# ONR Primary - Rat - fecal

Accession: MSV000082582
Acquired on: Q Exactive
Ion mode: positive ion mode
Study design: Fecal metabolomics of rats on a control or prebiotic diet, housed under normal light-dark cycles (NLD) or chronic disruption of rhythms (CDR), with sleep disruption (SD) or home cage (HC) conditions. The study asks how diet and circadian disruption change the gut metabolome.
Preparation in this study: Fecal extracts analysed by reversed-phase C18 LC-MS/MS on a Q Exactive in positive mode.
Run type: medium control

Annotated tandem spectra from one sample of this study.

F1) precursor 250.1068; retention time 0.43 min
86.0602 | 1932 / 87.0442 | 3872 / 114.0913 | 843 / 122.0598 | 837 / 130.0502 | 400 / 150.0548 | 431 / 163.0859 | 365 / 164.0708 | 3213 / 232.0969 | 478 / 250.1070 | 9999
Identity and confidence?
Ion formula C13H16NO4+; adduct and structure open. (p = 0.95).
Structure candidates for C13H15NO4 [M+H]+, most likely first: 0.16 4-[(2-oxo-3,4-dihydro-1H-quinolin-7-yl)oxy]butanoic acid, O=C(O)CCCOc1ccc2c(c1)NC(=O)CC2; 0.84 none of these

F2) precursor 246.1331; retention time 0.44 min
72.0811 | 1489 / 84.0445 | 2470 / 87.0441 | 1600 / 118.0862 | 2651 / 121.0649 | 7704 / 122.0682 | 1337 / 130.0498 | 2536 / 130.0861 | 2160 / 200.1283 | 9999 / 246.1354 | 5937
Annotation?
No annotation.

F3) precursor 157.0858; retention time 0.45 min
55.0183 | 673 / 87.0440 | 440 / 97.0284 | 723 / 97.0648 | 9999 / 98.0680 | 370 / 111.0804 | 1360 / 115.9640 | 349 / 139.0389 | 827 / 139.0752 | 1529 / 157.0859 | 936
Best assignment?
Fragment formulas: 139.0752 C8H11O2+, 111.0804 C7H11O+, 97.0648 C6H9O+. Ion formula C8H13O3+; adduct and structure open. (p = 1.00)

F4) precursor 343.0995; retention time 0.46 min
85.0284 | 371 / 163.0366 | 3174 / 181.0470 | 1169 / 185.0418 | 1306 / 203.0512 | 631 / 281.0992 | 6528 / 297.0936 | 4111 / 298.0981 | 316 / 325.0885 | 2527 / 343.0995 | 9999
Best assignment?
C13H20NaO9+; most likely C13H20O9 as [M+Na]+. No structure assigned. (p = 0.99)

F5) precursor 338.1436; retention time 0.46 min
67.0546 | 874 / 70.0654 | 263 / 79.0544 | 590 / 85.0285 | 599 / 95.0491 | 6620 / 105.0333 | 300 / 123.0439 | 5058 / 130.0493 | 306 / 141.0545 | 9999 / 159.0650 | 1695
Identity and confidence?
C13H24NO9+; most likely C13H20O9 as [M+NH4]+. No structure assigned. (p = 0.99)

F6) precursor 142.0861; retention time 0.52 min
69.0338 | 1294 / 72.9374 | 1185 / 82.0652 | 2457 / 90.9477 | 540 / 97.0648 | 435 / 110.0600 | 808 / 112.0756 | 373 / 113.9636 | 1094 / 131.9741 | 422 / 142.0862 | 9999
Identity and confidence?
Ion formula C7H12NO2+; adduct and structure open. Another ion of the same compound would help confirm this. (p = 0.97)

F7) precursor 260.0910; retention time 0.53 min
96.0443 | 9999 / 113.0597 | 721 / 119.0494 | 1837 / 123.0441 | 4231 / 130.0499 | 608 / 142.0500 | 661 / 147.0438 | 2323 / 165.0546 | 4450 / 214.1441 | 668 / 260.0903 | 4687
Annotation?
C14H14NO4+; most likely C14H14NO4 as [M]+. No structure assigned. (p = 0.89).
Structure candidates for C14H14NO4 [M]+, most likely first: 0.22 O=C(O)C(Cc1ccc(O)cc1)[n+]1cccc(O)c1 (in silico); 0.78 none of these

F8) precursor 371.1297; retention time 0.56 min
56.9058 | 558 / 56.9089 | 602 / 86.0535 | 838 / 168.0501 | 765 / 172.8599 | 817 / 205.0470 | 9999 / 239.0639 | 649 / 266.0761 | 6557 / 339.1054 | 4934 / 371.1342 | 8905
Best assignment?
Unassigned.

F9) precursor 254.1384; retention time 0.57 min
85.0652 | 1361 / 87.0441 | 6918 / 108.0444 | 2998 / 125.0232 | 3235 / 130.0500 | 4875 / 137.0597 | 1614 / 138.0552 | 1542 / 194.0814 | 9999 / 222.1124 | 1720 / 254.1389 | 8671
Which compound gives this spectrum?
Ion formula probably C13H20NO4+. (p = 0.79)

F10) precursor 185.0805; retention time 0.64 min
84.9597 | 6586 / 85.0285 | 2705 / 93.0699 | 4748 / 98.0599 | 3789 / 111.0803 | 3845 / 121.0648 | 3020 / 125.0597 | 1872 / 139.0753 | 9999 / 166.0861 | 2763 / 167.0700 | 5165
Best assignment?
Main product ions: 167.0700 C9H11O3+, 139.0753 C8H11O2+, 121.0648 C8H9O+, 111.0803 C7H11O+, 93.0699 C7H9+, 85.0285 C4H5O2+. Ion formula C9H13O4+; adduct and structure open. (p = 0.99)

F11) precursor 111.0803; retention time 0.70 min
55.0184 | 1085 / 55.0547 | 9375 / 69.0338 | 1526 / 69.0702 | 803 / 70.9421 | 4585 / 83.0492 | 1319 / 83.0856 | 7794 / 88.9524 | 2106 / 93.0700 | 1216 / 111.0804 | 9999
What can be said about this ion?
Fragment formulas: 83.0856 C6H11+, 69.0338 C4H5O+, 55.0547 C4H7+. Ion formula C7H11O+; adduct and structure open. (p = 1.00) Possibly an in-source product of F10.

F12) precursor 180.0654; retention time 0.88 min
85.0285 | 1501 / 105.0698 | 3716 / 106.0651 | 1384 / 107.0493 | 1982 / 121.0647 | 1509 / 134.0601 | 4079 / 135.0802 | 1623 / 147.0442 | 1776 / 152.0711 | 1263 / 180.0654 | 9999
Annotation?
Assigned ions: 134.0601 C8H8NO+, 105.0698 C8H9+. Ion formula C9H10NO3+; adduct and structure open. (p = 1.00).
Structure candidates, most likely first: 0.17 Adrenochrome, CN1CC(O)C2=CC(=O)C(=O)C=C21 as [M+H]+; 0.04 dopa, NC(Cc1ccc(O)c(O)c1)C(=O)O as [M+H-H2O]+; 0.79 none of these
